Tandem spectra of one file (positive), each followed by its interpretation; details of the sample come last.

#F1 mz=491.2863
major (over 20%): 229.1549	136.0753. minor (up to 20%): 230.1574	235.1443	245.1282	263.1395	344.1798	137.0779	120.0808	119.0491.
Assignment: Main product ions: 263.1395 C14H19N2O3+, 245.1282 C14H17N2O2+, 235.1443 C13H19N2O2+, 229.1549 C11H21N2O3+, 136.0753 C8H10NO+. The ion is C25H39N4O6+. Likely class: Carboxylic acids and derivatives. (p = 0.99). Observed at 2.6 min.

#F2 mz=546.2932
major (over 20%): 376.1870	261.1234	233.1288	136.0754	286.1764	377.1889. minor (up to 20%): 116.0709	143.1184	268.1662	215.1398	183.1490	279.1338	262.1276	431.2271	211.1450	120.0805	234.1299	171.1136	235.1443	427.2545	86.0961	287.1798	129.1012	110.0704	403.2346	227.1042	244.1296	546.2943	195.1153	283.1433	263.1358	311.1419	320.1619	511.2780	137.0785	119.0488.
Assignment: Main product ions: 261.1234 C14H17N2O3+, 233.1288 C13H17N2O2+, 136.0754 C8H10NO+, 116.0709 C5H10NO2+. Ion C27H40N5O7+, likely [M+H]+ of C27H39N5O7; structure open. Likely class: Polypeptides. (p = 0.97). Observed at 2.5 min.
Possible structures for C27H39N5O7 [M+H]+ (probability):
  CC(N)C(=O)NC(C(=O)N1CCCC1C(=O)NC(Cc1ccc(O)cc1)C(=O)N1CCCC1C(=O)O)C(C)C (9%)
  CCC(C)C(NC(=O)CN)C(=O)N1CCCC1C(=O)NC(Cc1ccc(O)cc1)C(=O)N1CCCC1C(=O)O (in silico) (3%)
  something else (88%)

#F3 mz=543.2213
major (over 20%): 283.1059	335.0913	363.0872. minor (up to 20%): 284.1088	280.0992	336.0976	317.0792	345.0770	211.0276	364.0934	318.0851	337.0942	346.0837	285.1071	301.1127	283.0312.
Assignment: The ion is C28H32N4NaO6+. Likely class: Carboxylic acids and derivatives. (p = 0.98). Observed at 1.6 min.

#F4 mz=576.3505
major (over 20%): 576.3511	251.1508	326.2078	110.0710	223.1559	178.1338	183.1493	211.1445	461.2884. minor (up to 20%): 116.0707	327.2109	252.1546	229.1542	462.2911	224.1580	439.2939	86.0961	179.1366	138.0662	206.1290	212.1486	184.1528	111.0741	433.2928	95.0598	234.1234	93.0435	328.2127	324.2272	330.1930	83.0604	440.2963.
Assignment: Ion C28H46N7O6+, likely [M+H]+ of C28H45N7O6; structure open. Likely class: Polypeptides. (p = 1.00). Observed at 2.5 min.
Possible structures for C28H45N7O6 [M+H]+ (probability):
  CC(C)CC(NC(=O)C1CCCN1C(=O)C(CC(C)C)NC(=O)C(N)Cc1cnc[nH]1)C(=O)N1CCCC1C(=O)O (13%)
  CCC(C)C(NC(=O)C1CCCN1C(=O)C(NC(=O)C(N)Cc1cnc[nH]1)C(C)CC)C(=O)N1CCCC1C(=O)O (in silico) (4%)
  CCC(C)C(NC(=O)C(N)Cc1cnc[nH]1)C(=O)N1CCCC1C(=O)NC(CC(C)C)C(=O)N1CCCC1C(=O)O (in silico) (3%)
  something else (80%)

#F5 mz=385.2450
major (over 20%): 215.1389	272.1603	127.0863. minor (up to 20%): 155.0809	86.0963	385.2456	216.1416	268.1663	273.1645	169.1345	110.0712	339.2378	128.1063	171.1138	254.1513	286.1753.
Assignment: Fragments: 272.1603 C12H22N3O4+, 215.1389 C10H19N2O3+, 127.0863 C6H11N2O+. Ion C18H33N4O5+, likely [M+H]+ of C18H32N4O5; structure open. Likely class: Polypeptides. (p = 0.98). Observed at 2.4 min.
Possible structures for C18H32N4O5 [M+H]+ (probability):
  CCC(C)C(N)C(=O)NCC(=O)N1CCCC1C(=O)NC(C(=O)O)C(C)C (in silico) (11%)
  CC(C)CC(N)C(=O)NCC(=O)N1CCCC1C(=O)NC(C(=O)O)C(C)C (in silico) (11%)
  something else (78%)

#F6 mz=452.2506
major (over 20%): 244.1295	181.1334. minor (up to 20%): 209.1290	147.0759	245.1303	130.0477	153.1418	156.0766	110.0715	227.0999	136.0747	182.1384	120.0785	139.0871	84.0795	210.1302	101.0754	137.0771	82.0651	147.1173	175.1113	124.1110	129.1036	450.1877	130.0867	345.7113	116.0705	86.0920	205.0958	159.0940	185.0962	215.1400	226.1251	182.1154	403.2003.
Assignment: Peaks explained: 244.1295 C10H18N3O4+, 181.1334 C10H17N2O+. The ion is C21H34N5O6+. (p = 0.95). Observed at 2.1 min.

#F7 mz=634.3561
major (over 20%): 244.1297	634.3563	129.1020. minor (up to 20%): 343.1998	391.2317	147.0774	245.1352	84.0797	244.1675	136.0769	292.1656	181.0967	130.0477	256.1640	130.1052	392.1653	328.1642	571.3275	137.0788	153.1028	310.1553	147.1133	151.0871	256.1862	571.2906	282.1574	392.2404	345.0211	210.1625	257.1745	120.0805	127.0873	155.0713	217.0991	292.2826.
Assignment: Peaks explained: 147.0774 C5H11N2O3+, 129.1020 C6H13N2O+. Ion C30H48N7O8+, likely [M+H]+ of C30H47N7O8; structure open. Likely class: Carboxylic acids and derivatives. (p = 0.95). Observed at 1.9 min.
Possible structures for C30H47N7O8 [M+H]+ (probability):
  CC(C)C(NC(=O)C(CCCCN)NC(=O)C(N)Cc1ccc(O)cc1)C(=O)N1CCCC1C(=O)NC(CCC(N)=O)C(=O)O (in silico) (21%)
  CC(C)C(NC(=O)C(Cc1ccc(O)cc1)NC(=O)C(N)CCCCN)C(=O)N1CCCC1C(=O)NC(CCC(N)=O)C(=O)O (in silico) (4%)
  something else (75%)

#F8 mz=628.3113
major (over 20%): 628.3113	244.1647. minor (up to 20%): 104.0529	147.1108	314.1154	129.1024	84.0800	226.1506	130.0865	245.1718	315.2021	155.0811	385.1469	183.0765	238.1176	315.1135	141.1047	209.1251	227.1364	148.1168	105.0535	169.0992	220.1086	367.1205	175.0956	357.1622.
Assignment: Fragments: 244.1647 C11H22N3O3+, 129.1024 C6H13N2O+, 104.0529 C4H10NS+, 84.0800 C5H10N+. Ion C27H46N7O8S+, likely [M+H]+ of C27H45N7O8S; structure open. Likely class: Polypeptides. (p = 0.97). Observed at 1.6 min.
Possible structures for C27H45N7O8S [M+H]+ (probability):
  CSCCC(NC(=O)C(C)NC(=O)C1CCC(=O)N1)C(=O)NC(C)C(=O)N1CCCC1C(=O)NC(CCCCN)C(=O)O (in silico) (20%)
  something else (80%)

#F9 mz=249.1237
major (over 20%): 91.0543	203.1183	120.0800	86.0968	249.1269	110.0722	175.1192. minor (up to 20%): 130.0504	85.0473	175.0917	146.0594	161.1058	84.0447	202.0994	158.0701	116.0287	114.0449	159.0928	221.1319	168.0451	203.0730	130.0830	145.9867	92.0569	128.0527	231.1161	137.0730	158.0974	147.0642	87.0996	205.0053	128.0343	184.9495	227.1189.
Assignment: Main product ions: 203.1183 C12H15N2O+, 120.0800 C8H10N+, 91.0543 C7H7+, 86.0968 C5H12N+. Ion C13H17N2O3+, likely [M+H]+ of C13H16N2O3; structure open. (p = 0.80). Observed at 1.6 min.

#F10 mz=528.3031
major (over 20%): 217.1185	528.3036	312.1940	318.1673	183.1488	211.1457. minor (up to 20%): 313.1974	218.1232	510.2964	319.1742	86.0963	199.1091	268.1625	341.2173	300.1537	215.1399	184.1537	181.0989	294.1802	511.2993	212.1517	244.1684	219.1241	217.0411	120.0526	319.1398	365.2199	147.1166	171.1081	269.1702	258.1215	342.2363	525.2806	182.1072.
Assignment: Ion C24H42N5O8+, likely [M+H]+ of C24H41N5O8; structure open. Likely class: Polypeptides. (p = 0.97). Observed at 1.9 min.
Possible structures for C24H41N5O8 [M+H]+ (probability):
  CC(C)CC(NC(=O)C1CCCN1)C(=O)NC(C(=O)N1CCCC1C(=O)NC(C(=O)O)C(C)O)C(C)O (in silico) (13%)
  CCC(C)C(NC(=O)C1CCCN1)C(=O)NC(C(=O)N1CCCC1C(=O)NC(C(=O)O)C(C)O)C(C)O (in silico) (5%)
  something else (82%)

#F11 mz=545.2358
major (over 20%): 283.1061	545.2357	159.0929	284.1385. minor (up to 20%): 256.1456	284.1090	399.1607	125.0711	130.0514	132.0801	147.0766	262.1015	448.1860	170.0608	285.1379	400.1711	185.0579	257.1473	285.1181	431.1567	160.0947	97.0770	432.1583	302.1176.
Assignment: Fragments: 284.1385 C16H18N3O2+, 283.1061 C16H15N2O3+, 159.0929 C10H11N2+. Ion C25H33N6O8+, likely [M+H]+ of C25H32N6O8; structure open. Likely class: Polypeptides. (p = 0.98). Observed at 1.5 min.
Possible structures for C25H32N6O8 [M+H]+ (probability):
  NC(=O)CCC(NC(=O)C(CC(=O)O)NC(=O)C(Cc1c[nH]c2ccccc12)NC(=O)C1CCCN1)C(=O)O (in silico) (21%)
  something else (79%)

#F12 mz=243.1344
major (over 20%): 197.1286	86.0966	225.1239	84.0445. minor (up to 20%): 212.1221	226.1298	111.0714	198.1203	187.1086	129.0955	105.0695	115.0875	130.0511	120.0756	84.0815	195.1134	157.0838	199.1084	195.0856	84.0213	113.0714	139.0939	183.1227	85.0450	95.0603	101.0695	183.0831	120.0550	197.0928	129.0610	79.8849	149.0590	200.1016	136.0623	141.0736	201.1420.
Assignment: Fragment formulas: 225.1239 C11H17N2O3+, 197.1286 C10H17N2O2+, 187.1086 C8H15N2O3+, 105.0695 C8H9+, 86.0966 C5H12N+, 84.0445 C4H6NO+. Ion C11H19N2O4+, likely [M+H]+ of C11H18N2O4; structure open. Likely class: Carboxylic acids and derivatives. (p = 0.91). Observed at 2.1 min.
Possible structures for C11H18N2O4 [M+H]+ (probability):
  CC(C)CC1NC(=O)C(CCC(=O)O)NC1=O (38%)
  Pyroglutamylleucine, CC(C)CC(NC(=O)C1CCC(=O)N1)C(=O)O (6%)
  3-(5-butan-2-yl-3,6-dioxopiperazin-2-yl)propanoic acid, CCC(C)C1NC(=O)C(CCC(=O)O)NC1=O (6%)
  something else (50%)

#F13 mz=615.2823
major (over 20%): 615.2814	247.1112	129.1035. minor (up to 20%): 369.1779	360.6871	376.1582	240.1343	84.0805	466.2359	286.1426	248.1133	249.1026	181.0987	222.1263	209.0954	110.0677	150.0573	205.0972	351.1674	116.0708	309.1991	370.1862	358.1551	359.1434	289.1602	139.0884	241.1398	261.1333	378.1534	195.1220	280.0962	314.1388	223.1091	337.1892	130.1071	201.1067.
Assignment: Assigned ions: 240.1343 C11H18N3O3+, 205.0972 C11H13N2O2+, 150.0573 C5H12NO2S+, 129.1035 C6H13N2O+, 116.0708 C5H10NO2+, 84.0805 C5H10N+. Ion C26H43N6O9S+, likely [M+H]+ of C26H42N6O9S; structure open. Likely class: Polypeptides. (p = 0.91). Observed at 1.6 min.
Possible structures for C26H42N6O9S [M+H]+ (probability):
  CSCCC(NC(=O)C1CCCN1C(=O)C(CCC(=O)O)NC(=O)C(CCCCN)NC(=O)C1CCC(=O)N1)C(=O)O (in silico) (23%)
  something else (77%)

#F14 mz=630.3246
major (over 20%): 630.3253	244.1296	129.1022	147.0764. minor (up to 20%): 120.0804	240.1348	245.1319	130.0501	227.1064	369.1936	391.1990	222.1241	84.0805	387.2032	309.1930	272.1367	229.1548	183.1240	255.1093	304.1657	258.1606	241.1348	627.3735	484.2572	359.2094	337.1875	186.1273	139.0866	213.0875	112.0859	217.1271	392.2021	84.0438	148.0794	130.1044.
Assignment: Main product ions: 147.0764 C5H11N2O3+, 129.1022 C6H13N2O+. Ion C30H44N7O8+, likely [M+H]+ of C30H43N7O8; structure open. Likely class: Polypeptides. (p = 0.95). Observed at 2.4 min.
Possible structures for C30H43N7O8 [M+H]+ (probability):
  NCCCCC(NC(=O)C1CCC(=O)N1)C(=O)NC(Cc1ccccc1)C(=O)N1CCCC1C(=O)NC(CCC(N)=O)C(=O)O (in silico) (23%)
  something else (77%)

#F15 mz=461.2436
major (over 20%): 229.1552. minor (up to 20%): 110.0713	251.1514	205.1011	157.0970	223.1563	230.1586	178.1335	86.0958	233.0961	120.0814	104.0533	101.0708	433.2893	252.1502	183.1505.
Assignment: Peaks explained: 229.1552 C11H21N2O3+, 178.1335 C10H16N3+, 157.0970 C7H13N2O2+, 110.0713 C5H8N3+, 86.0958 C5H12N+. The ion is C20H37N4O6S+. Likely class: Carboxylic acids and derivatives. (p = 1.00). Observed at 2.5 min.

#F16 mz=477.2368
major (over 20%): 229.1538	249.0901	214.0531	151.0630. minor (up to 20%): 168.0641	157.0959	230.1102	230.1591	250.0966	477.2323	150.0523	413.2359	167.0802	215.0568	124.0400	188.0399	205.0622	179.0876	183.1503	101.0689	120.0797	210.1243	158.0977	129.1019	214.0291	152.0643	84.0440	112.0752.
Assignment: Assigned ions: 229.1538 C11H21N2O3+, 214.0531 C9H12NO3S+. Ion C20H37N4O7S+, likely [M+H]+ of C20H36N4O7S; structure open. Likely class: Polypeptides. (p = 0.90). Observed at 1.9 min.
Possible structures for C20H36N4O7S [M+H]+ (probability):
  CCC(C)C(NC(=O)C1CCCN1C(=O)C(CCS(C)=O)NC(=O)C(N)C(C)O)C(=O)O (in silico) (8%)
  CC(C)CC(NC(=O)C1CCCN1C(=O)C(CCS(C)=O)NC(=O)C(N)C(C)O)C(=O)O (in silico) (3%)
  something else (89%)

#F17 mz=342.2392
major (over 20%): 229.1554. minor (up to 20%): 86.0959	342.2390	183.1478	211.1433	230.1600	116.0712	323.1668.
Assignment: Diagnostic: 86.0959 leucine/isoleucine immonium. [M+H]+ of diprotin A (C17H31N3O4); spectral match. CCC(C)C(N)C(=O)N1CCCC1C(=O)NC(C(=O)O)C(C)CC Regioisomers cannot be ruled out by MS2. Class: Carboxylic acids and derivatives. Observed at 2.5 min.

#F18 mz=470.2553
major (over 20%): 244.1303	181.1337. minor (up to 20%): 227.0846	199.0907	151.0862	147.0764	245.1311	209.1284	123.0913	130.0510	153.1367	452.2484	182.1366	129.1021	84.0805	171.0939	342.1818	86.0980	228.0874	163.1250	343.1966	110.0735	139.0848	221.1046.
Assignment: No confident match or formula. Observed at 2.1 min.

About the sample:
Species named by the depositors: Escherichia coli
MS platform: maXis 4G
Study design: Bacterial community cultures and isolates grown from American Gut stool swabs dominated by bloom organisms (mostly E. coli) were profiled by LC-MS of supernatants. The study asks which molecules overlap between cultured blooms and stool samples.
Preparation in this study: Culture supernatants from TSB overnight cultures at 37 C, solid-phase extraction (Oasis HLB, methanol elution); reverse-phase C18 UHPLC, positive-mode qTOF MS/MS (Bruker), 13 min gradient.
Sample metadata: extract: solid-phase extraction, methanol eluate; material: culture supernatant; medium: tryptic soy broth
Title: AMG Bloom Attack
Tags: bacteria, cultures, bloom
